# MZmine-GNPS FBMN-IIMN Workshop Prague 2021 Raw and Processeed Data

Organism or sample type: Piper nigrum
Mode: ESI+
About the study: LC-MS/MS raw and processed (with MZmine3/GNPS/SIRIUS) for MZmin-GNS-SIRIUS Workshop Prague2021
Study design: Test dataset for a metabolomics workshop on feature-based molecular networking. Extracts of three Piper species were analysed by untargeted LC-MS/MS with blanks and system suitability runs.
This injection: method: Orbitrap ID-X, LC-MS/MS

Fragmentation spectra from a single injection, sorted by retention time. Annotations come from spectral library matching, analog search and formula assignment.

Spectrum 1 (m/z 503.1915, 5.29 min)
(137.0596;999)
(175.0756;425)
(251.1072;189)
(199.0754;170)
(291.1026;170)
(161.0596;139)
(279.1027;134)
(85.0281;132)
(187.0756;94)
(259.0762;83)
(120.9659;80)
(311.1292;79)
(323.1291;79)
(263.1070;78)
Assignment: Ion formula C26H31O10+; adduct and structure open.

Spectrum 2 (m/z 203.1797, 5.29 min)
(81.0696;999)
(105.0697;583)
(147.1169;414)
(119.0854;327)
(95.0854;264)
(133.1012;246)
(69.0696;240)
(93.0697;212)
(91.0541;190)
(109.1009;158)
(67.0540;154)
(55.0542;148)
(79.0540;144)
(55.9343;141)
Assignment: Ion formula C15H23+; adduct and structure open.

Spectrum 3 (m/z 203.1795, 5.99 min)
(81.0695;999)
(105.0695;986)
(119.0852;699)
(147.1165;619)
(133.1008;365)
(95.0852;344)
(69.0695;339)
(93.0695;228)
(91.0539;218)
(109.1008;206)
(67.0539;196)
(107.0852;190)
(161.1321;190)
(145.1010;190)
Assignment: Ion formula C15H23+; adduct and structure open.

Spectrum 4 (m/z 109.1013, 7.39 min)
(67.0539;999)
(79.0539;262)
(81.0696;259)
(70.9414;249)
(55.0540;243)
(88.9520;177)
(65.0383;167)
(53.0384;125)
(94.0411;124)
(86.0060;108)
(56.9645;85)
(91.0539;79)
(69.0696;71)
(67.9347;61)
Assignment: Ion formula C8H13+; adduct and structure open.

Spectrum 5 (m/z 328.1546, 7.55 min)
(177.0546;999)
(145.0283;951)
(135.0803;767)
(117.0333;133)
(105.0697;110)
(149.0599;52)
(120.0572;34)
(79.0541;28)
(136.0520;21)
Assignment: Ion formula C19H22NO4+; adduct and structure open.

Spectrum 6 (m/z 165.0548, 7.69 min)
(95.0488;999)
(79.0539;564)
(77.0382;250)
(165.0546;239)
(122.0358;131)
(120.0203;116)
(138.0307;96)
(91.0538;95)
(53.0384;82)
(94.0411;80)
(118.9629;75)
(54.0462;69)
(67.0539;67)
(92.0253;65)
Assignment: Ion formula C9H9O3+; adduct and structure open.

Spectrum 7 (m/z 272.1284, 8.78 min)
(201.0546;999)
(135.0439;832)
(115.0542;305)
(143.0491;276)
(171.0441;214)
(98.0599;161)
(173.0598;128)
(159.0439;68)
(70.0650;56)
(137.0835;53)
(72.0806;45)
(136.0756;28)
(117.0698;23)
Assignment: Level 2: Piperyline | C16H17NO3 | [M+H]+ | O=C(C=CC=Cc1ccc2c(c1)OCO2)N1CCCC1 Stereochemistry is not determined.

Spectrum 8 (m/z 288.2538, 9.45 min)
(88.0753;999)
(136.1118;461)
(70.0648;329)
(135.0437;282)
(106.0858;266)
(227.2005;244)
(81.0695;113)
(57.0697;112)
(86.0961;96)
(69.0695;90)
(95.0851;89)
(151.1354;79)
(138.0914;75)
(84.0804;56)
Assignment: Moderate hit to Lauryl diethanolamide, CCCCCCCCCCCC(=O)N(CCO)CCO; C16H33NO3 as [M+H]+. The formula is firmer than the structure. Chain, branch and double-bond positions are not determined.

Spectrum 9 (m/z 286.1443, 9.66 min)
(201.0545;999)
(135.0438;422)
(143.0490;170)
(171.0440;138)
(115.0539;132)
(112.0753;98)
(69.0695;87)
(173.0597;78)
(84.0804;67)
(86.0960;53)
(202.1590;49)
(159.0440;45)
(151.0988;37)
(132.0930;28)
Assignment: Neutral formula C17H19NO3 ([M+H]+); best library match Piperine, SMILES O=C(C=CC=Cc1ccc2c(c1)OCO2)N1CCCCC1.

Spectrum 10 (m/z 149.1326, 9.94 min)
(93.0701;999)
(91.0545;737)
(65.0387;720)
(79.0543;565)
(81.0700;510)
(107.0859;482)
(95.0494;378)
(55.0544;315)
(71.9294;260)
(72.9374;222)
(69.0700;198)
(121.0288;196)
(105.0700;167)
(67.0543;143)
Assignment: Ion formula C11H17+; adduct and structure open.

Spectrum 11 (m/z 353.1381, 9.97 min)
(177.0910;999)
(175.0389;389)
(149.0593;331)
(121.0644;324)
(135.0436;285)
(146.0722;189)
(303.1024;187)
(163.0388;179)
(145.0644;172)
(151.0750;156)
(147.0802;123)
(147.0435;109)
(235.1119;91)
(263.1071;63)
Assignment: Level 3: related to the [M+H-H2O]+ ion of arctigenin, COc1cc(CC2C(=O)OCC2Cc2ccc(OC)c(OC)c2)ccc1O, with -H2 (-2.0157 Da). 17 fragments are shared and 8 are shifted. Ion formula C21H21O5+. The formula is firmer than the structure.

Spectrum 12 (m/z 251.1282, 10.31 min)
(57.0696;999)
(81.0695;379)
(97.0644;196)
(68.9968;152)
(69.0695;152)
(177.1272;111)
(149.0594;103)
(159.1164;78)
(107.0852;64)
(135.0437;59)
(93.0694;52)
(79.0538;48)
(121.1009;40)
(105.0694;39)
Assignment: Likely formula C14H18O4 ([M+H]+, ion C14H19O4+).
Chance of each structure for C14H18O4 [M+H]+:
3,6-ditert-butylfuro[3,2-b]furan-2,5-dione, CC(C)(C)C1=C2OC(=O)C(C(C)(C)C)=C2OC1=O, p=0.10
1,4-ditert-butylfuro[3,4-c]furan-3,6-dione, CC(C)(C)C1=C2C(=O)OC(C(C)(C)C)=C2C(=O)O1, p=0.07
C=CC1(C)COC(=O)C12OC(C(C)CC)=CC2=O, p=0.06
other, p=0.77
